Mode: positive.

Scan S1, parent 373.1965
84.0807 (108, C5H10N+), 89.0596 (53, C4H9O2+), 129.0545 (31), 133.0858 (46, C6H13O3+), 147.0650 (42, C6H11O4+), 179.1543 (42, C11H19N2+), 210.1123 (56, C11H16NO3+), 225.1600 (36), 228.1229 (72, C11H18NO4+), 246.1335 (102, C11H20NO5+), 265.1541 (45, C14H21N2O3+), 295.1646 (39), 327.1910 (999, C16H27N2O5+), 328.1943 (109), 345.2016 (86, C16H29N2O6+), 355.1859 (311, C17H27N2O6+), 356.1885 (36), 373.1993 (119, C17H29N2O7+ (precursor))
C17H29N2O7+; most likely C17H28N2O7 as [M+H]+. No structure assigned. Retention 2.4 min.

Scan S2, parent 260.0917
177.0909 (87, C11H13O2+), 187.0753 (76, C12H11O2+), 191.0700 (44, C11H11O3+), 199.0612 (41), 205.0859 (78, C12H13O3+), 214.0861 (367, C13H12NO2+), 215.0700 (67, C13H11O3+), 216.1018 (408, C13H14NO2+), 217.0856 (52, C13H13O3+), 219.0641 (42, C12H11O4+), 231.0651 (71, C13H11O4+), 232.0703 (37), 232.0966 (94, C13H14NO3+), 233.0801 (35), 242.0810 (999, C14H12NO3+), 243.0644 (433, C14H11O4+), 243.0850 (58), 244.0684 (30), 260.0916 (951, C14H14NO4+ (precursor))
Composition C14H14NO4+; not identified further. Retention 2.4 min.

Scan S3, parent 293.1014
197.0596 (32, C13H9O2+), 197.1285 (46), 201.0910 (70, C13H13O2+), 211.0754 (38, C14H11O2+), 213.0909 (54, C14H13O2+), 229.0859 (232, C14H13O3+), 231.1014 (48, C14H15O3+), 239.0701 (67, C15H11O3+), 252.1706 (58), 257.0807 (999, C15H13O4+), 258.0840 (80), 270.0416 (32), 275.0912 (338, C15H15O5+), 288.0527 (30), 293.1034 (58, C15H17O6+ (precursor))
C15H16O6, [M+H]+: Altenuene or an isomer (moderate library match). COc1cc(O)c2c(c1)C1=CC(O)C(O)CC1(C)OC2=O. Retention 2.5 min.

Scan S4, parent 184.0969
72.0807 (105, C4H10N+), 81.0699 (114, C6H9+), 84.9596 (67), 93.0698 (80, C7H9+), 97.0647 (82, C6H9O+), 111.0440 (54, C6H7O2+), 113.9636 (109), 121.0647 (63, C8H9O+), 121.1011 (112), 123.0440 (89, C7H7O2+), 123.0803 (61, C8H11O+), 125.0596 (359, C7H9O2+), 131.9742 (62), 139.0752 (435, C8H11O2+), 141.0546 (71, C7H9O3+), 151.0725 (64), 157.0858 (62, C8H13O3+), 165.0907 (72), 166.0857 (139, C9H12NO2+), 167.0701 (259, C9H11O3+), 167.1063 (70), 184.0962 (999, C9H14NO3+ (precursor))
Composition C9H14NO3+; not identified further. Retention 2.5 min.

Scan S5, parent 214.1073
57.0701 (66, C4H9+), 69.0699 (137, C5H9+), 83.0127 (138, C4H3O2+), 86.0963 (99, C5H12N+), 98.0236 (52, C4H4NO2+), 112.0756 (221, C6H10NO+), 125.0596 (50, C7H9O2+), 128.0341 (215, C5H6NO3+), 140.0341 (913, C6H6NO3+), 141.0376 (59), 149.9404 (86), 153.0909 (77, C9H13O2+), 154.0495 (73, C7H8NO3+), 154.0860 (81, C8H12NO2+), 172.0967 (715, C8H14NO3+), 179.0701 (62, C10H11O3+), 185.0709 (74), 195.0652 (177), 196.0679 (53), 196.0967 (999, C10H14NO3+), 197.1002 (56), 214.1071 (522, C10H16NO4+ (precursor))
C10H16NO4+; most likely C10H15NO4 as [M+H]+. No structure assigned. Retention 2.5 min.

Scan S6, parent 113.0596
67.0543 (96, C5H7+), 68.0496 (80), 69.0336 (546, C4H5O+), 69.0699 (44, C5H9+), 70.0288 (81), 70.0652 (20), 71.0492 (64, C4H7O+), 72.9371 (190), 79.0542 (41), 85.0647 (26, C5H9O+), 90.9477 (117), 95.0127 (31), 95.0491 (58, C6H7O+), 96.0079 (42), 96.0807 (59), 97.0648 (17), 108.9583 (40), 113.0596 (999, C6H9O2+ (precursor))
Composition C6H9O2+; not identified further. Retention 2.5 min.
Possible structures for C6H10O3 [M+H-H2O]+ (probability): (Hydroxyethyl)methacrylate, C=C(C)C(=O)OCCO 37%; other 63%

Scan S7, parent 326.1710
84.0444 (999, C4H6NO+), 84.0807 (229, C5H10N+), 86.0964 (175, C5H12N+), 101.0709 (684, C4H9N2O+), 130.0498 (326, C5H8NO3+), 152.1069 (170, C9H14NO+), 156.1017 (123, C8H14NO2+), 162.0912 (123, C10H12NO+), 169.1334 (88, C9H17N2O+), 171.0763 (119, C7H11N2O3+), 180.1019 (202, C10H14NO2+), 183.1127 (146, C9H15N2O2+), 196.0603 (340, C9H10NO4+), 197.1284 (981, C10H17N2O2+), 198.1125 (791, C10H16NO3+), 235.1440 (119, C13H19N2O2+), 263.1393 (132, C14H19N2O3+), 263.1753 (397), 281.1495 (167, C14H21N2O4+), 291.1338 (203, C15H19N2O4+), 309.1437 (405, C15H21N2O5+), 326.1706 (940, C15H24N3O5+ (precursor))
Composition C15H24N3O5+; not identified further. Class: Carboxylic acids and derivatives. Retention 2.5 min.

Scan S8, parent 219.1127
80.0261 (47), 86.0963 (56), 132.0807 (35), 139.0726 (152), 151.0726 (125), 159.0916 (788, C10H11N2+), 160.0755 (999, C10H10NO+), 161.0788 (31), 161.0856 (33), 165.0905 (40, C10H13O2+), 177.1022 (499, C10H13N2O+), 183.1005 (31), 191.0700 (94), 201.1022 (238, C12H13N2O+), 219.1139 (247, C12H15N2O2+ (precursor))
C12H15N2O2+; most likely C12H14N2O2 as [M+H]+. No structure assigned. Class: Indoles and derivatives. Retention 2.5 min.

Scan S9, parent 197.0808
79.0542 (24, C6H7+), 81.0698 (238, C6H9+), 95.0854 (28), 105.0698 (41), 109.0647 (262, C7H9O+), 123.0439 (23), 123.0803 (29, C8H11O+), 133.0647 (73, C9H9O+), 137.0596 (689, C8H9O2+), 138.0629 (25), 151.0752 (77, C9H11O2+), 153.0908 (26), 156.1018 (26), 161.0595 (22, C10H9O2+), 179.0701 (32, C10H11O3+), 197.0806 (999, C10H13O4+ (precursor))
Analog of Terrein (CCCC1CC(=O)C(=O)C1=O); mass difference +42.0106, +C2H2O. So [M+H]+ of C10H12O4. Reads as an acetyl group added. The link is tentative. Retention 2.6 min.

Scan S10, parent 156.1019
55.0545 (38), 69.0699 (134, C5H9+), 83.0855 (178, C6H11+), 85.1011 (47, C6H13+), 86.0964 (169, C5H12N+), 97.0284 (67, C5H5O2+), 97.0648 (36), 100.0393 (33), 111.0804 (77, C7H11O+), 128.1069 (999, C7H14NO+), 129.1104 (51), 139.0753 (37), 156.1018 (732, C8H14NO2+ (precursor))
C8H14NO2+; most likely C8H13NO2 as [M+H]+. No structure assigned. Retention 2.6 min.
Possible structures for C8H13NO2 [M+H]+ (probability): Bemegride, CCC1(C)CC(=O)NC(=O)C1 9%; 3-hydroxy-2-(2-methylpropyl)-1,2-dihydropyrrol-5-one, CC(C)CC1NC(=O)C=C1O 9%; 3-butan-2-ylpyrrolidine-2,5-dione, CCC(C)C1CC(=O)NC1=O 9%; other 73%

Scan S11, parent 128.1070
55.0182 (58, C3H3O+), 55.0545 (224, C4H7+), 57.0701 (60, C4H9+), 60.0446 (44, C2H6NO+), 67.0543 (58, C5H7+), 69.0699 (465, C5H9+), 81.0699 (102, C6H9+), 82.0651 (289, C5H8N+), 83.0491 (89, C5H7O+), 83.0855 (318, C6H11+), 84.0446 (57, C4H6NO+), 85.0285 (80), 85.0508 (62), 85.0646 (58, C5H9O+), 86.0601 (58, C4H8NO+), 86.0964 (565, C5H12N+), 100.0757 (110, C5H10NO+), 109.0648 (54), 110.0600 (52), 111.0441 (78), 111.0803 (69, C7H11O+), 128.1069 (999, C7H14NO+ (precursor))
Composition C7H14NO+; not identified further. Retention 2.6 min.
Possible structures (probability): 3-Amino-5-methylhexanoic acid, CC(C)CC(N)CC(=O)O as [M+H-H2O]+ 24%; 4-butylazetidin-2-one, CCCCC1CC(=O)N1 as [M+H]+ 5%; 3-Amino-4-methylhexanoic acid, CCC(C)C(N)CC(=O)O as [M+H-H2O]+ 4%; 4-(2-methylpropyl)azetidin-2-one, CC(C)CC1CC(=O)N1 as [M+H]+ 3%; other 64%

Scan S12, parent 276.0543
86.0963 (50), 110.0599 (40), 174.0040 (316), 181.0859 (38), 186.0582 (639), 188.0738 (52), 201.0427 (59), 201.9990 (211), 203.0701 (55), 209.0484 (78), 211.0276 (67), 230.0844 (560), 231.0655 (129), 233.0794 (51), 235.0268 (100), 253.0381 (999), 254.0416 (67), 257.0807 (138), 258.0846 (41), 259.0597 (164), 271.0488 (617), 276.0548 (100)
No confident match or formula. Retention 2.6 min.

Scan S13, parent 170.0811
83.0491 (51), 97.0647 (30, C6H9O+), 100.0756 (31), 107.0490 (51, C7H7O+), 111.0440 (138), 124.0756 (35, C7H10NO+), 125.0596 (441, C7H9O2+), 126.0630 (22), 128.0704 (76), 143.0701 (241, C7H11O3+), 152.0704 (161, C8H10NO2+), 153.0544 (567, C8H9O3+), 154.0578 (33), 170.0810 (999, C8H12NO3+ (precursor))
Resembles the [M+H]+ spectrum of Phenylglycine (NC(C(=O)O)c1ccccc1, m/z 152.0706); the precursor differs by +H2O. That gives C8H12NO3+. The scaffold is a hypothesis. Retention 2.7 min.

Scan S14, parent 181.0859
55.0545 (26, C4H7+), 79.0542 (29, C6H7+), 80.0494 (61), 91.0542 (37, C7H7+), 93.0698 (206, C7H9+), 95.0491 (42, C6H7O+), 95.0853 (17, C7H11+), 97.0647 (24, C6H9O+), 101.0597 (31, C5H9O2+), 107.0855 (76, C8H11+), 109.0648 (89, C7H9O+), 111.0804 (25, C7H11O+), 117.0698 (58, C9H9+), 121.0647 (312, C8H9O+), 122.0731 (72, C8H10O+•), 123.0440 (143, C7H7O2+), 135.0804 (214, C9H11O+), 139.0753 (126, C8H11O2+), 145.0647 (47, C10H9O+), 150.0913 (42), 163.0752 (161, C10H11O2+), 181.0856 (999, C10H13O3+ (precursor))
Composition C10H13O3+; not identified further. Retention 2.7 min.

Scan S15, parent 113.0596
57.0338 (26, C3H5O+), 67.0543 (95, C5H7+), 68.0495 (98), 69.0335 (622, C4H5O+), 69.0699 (46, C5H9+), 70.0288 (92), 70.0369 (19), 70.0650 (19), 71.0491 (65, C4H7O+), 72.0444 (23), 72.9371 (67), 79.0542 (50), 85.0646 (26, C5H9O+), 90.9476 (48), 95.0127 (23), 95.0491 (67, C6H7O+), 96.0079 (49), 96.0807 (95), 113.0596 (999, C6H9O2+ (precursor))
Composition C6H9O2+; not identified further. Retention 2.7 min.
Possible structures for C6H10O3 [M+H-H2O]+ (probability): (Hydroxyethyl)methacrylate, C=C(C)C(=O)OCCO 14%; other 86%

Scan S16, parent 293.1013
201.0909 (66, C13H13O2+), 211.0759 (31, C14H11O2+), 213.0908 (51, C14H13O2+), 219.0652 (32), 229.0857 (215, C14H13O3+), 231.1009 (46, C14H15O3+), 233.0442 (49), 239.0697 (59, C15H11O3+), 247.0596 (32), 257.0806 (999, C15H13O4+), 258.0840 (80), 261.0392 (89), 269.0103 (187), 270.0133 (57), 275.0912 (315, C15H15O5+), 276.0938 (30), 287.0208 (61)
Formula C15H16O6, ion [M+H]+. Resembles Altenuene (COc1cc(O)c2c(c1)C1=CC(O)C(O)CC1(C)OC2=O) but not peak for peak; possibly an isomer. Retention 2.8 min.

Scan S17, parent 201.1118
57.0702 (139, C4H9+), 69.0700 (142, C5H9+), 79.0542 (188, C6H7+), 81.0699 (143, C6H9+), 85.0284 (177, C4H5O2+), 86.0964 (162), 93.0699 (232, C7H9+), 95.0855 (193, C7H11+), 109.1012 (182, C8H13+), 113.0233 (479, C5H5O3+), 119.0855 (259, C9H11+), 121.1012 (147, C9H13+), 122.0307 (136), 131.0360 (144), 137.0599 (127, C8H9O2+), 137.0961 (318, C9H13O+), 147.0804 (243, C10H11O+), 156.0477 (393), 159.0917 (405), 165.0910 (839, C10H13O2+), 183.1020 (999, C10H15O3+), 201.1129 (223, C10H17O4+ (precursor))
Formula only (level 4): ion C10H17O4+; adduct uncertain. Retention 2.8 min.

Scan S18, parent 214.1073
57.0701 (67, C4H9+), 69.0699 (123, C5H9+), 85.0648 (47, C5H9O+), 86.0964 (87, C5H12N+), 112.0756 (237, C6H10NO+), 128.0342 (177, C5H6NO3+), 140.0341 (650, C6H6NO3+), 141.0376 (37), 142.0498 (134, C6H8NO3+), 151.0746 (46, C9H11O2+), 153.0908 (59, C9H13O2+), 154.0496 (64, C7H8NO3+), 154.0860 (79, C8H12NO2+), 168.1018 (163, C9H14NO2+), 172.0967 (663, C8H14NO3+), 178.0860 (37), 179.0701 (62, C10H11O3+), 185.0708 (45), 196.0968 (999, C10H14NO3+), 197.1002 (51), 200.0917 (131, C9H14NO4+), 214.1073 (485, C10H16NO4+ (precursor))
C10H16NO4+; most likely C10H15NO4 as [M+H]+. No structure assigned. Retention 2.8 min.

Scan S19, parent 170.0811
83.0490 (55, C5H7O+), 86.0964 (31, C5H12N+), 97.0648 (28, C6H9O+), 100.0756 (37, C5H10NO+), 107.0490 (52, C7H7O+), 111.0440 (145, C6H7O2+), 124.0757 (33, C7H10NO+), 125.0596 (441, C7H9O2+), 126.0629 (19), 128.0705 (82, C6H10NO2+), 143.0702 (255, C7H11O3+), 152.0704 (160, C8H10NO2+), 153.0545 (573, C8H9O3+), 154.0578 (28), 170.0811 (999, C8H12NO3+ (precursor))
Composition C8H12NO3+; not identified further. Retention 2.8 min.

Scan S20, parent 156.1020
55.0545 (50, C4H7+), 58.0654 (127), 67.0543 (37, C5H7+), 69.0699 (156, C5H9+), 81.0699 (35), 83.0855 (187, C6H11+), 84.0807 (37), 85.1011 (49, C6H13+), 86.0964 (199, C5H12N+), 95.0491 (48), 95.0854 (35), 97.0284 (36), 97.0648 (78, C6H9O+), 111.0804 (89, C7H11O+), 115.9640 (36), 128.1069 (999, C7H14NO+), 129.1104 (48), 137.0234 (35), 138.0268 (31), 139.0753 (48, C8H11O2+), 156.1018 (546, C8H14NO2+ (precursor))
Level 3: C8H13NO2 | [M+H]+ | Bemegride or isomer | CCC1(C)CC(=O)NC(=O)C1. Belongs to Organoheterocyclic compounds / Piperidines. Retention 2.9 min.

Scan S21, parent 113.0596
57.0338 (19), 67.0543 (123, C5H7+), 68.0495 (74), 69.0335 (554, C4H5O+), 69.0699 (37, C5H9+), 70.0288 (70), 70.0368 (17), 70.0651 (19), 71.0491 (85, C4H7O+), 79.0542 (49), 85.0647 (36, C5H9O+), 86.0600 (18), 95.0491 (107, C6H7O+), 96.0079 (42), 96.0807 (76), 97.0648 (19), 113.0596 (999, C6H9O2+ (precursor))
Composition C6H9O2+; not identified further. Retention 3.0 min.
Possible structures for C6H10O3 [M+H-H2O]+ (probability): (Hydroxyethyl)methacrylate, C=C(C)C(=O)OCCO 14%; other 86%

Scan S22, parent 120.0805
65.0387 (222, C5H5+), 79.0542 (35), 91.0542 (230, C7H7+), 92.0494 (999, C6H6N+), 93.0333 (38), 93.0528 (42), 93.0698 (242, C7H9+), 95.0489 (31), 103.0542 (190, C8H7+), 120.0807 (636, C8H10N+ (precursor))
Composition C8H10N+; not identified further. Retention 3.0 min.

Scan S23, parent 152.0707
67.0543 (44, C5H7+), 79.0542 (146, C6H7+), 81.0698 (47, C6H9+), 83.0491 (47, C5H7O+), 88.0042 (66), 93.0698 (65, C7H9+), 95.0491 (44, C6H7O+), 97.0095 (41), 105.0699 (53), 107.0491 (150, C7H7O+), 107.0855 (83), 110.0600 (999, C6H8NO+), 111.0201 (45), 111.0440 (135, C6H7O2+), 111.0632 (38), 111.0803 (46), 123.0804 (38), 125.0595 (95, C7H9O2+), 134.0598 (40), 135.0440 (120, C8H7O2+), 135.0804 (54), 152.0700 (192, C8H10NO2+ (precursor))
Composition C8H10NO2+; not identified further. Retention 3.0 min.

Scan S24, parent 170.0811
83.0491 (53, C5H7O+), 86.0964 (34, C5H12N+), 89.0709 (18), 97.0648 (29, C6H9O+), 100.0756 (34, C5H10NO+), 107.0490 (51, C7H7O+), 111.0440 (144, C6H7O2+), 124.0757 (39, C7H10NO+), 125.0597 (426, C7H9O2+), 126.0630 (21), 128.0705 (81, C6H10NO2+), 143.0702 (254, C7H11O3+), 152.0705 (165, C8H10NO2+), 153.0545 (570, C8H9O3+), 154.0578 (34), 170.0812 (999, C8H12NO3+ (precursor))
Composition C8H12NO3+; not identified further. Retention 3.0 min.

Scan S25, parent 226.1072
55.0545 (76, C4H7+), 101.0597 (142, C5H9O2+), 107.0855 (92, C8H11+), 108.0443 (77, C6H6NO+), 126.0549 (190, C6H8NO2+), 139.0741 (84), 148.0754 (108, C9H10NO+), 149.0960 (81, C10H13O+), 151.0730 (137), 163.0746 (100, C10H11O2+), 165.0887 (170), 165.1022 (133), 166.0321 (96), 166.0861 (999, C9H12NO2+), 167.0697 (193, C9H11O3+), 180.1016 (327, C10H14NO2+), 181.1341 (72), 184.0962 (258, C9H14NO3+), 191.1065 (83), 208.0423 (73), 208.0965 (320, C11H14NO3+), 226.1072 (948, C11H16NO4+ (precursor))
C11H16NO4+; most likely C11H15NO4 as [M+H]+. No structure assigned. Retention 3.0 min.

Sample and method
Species: Alternaria
Mass spectrometer: Q Exactive
Sample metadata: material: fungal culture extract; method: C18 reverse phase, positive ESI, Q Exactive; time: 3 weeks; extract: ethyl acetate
Project: Chemical and Genetic Fungal Diversity
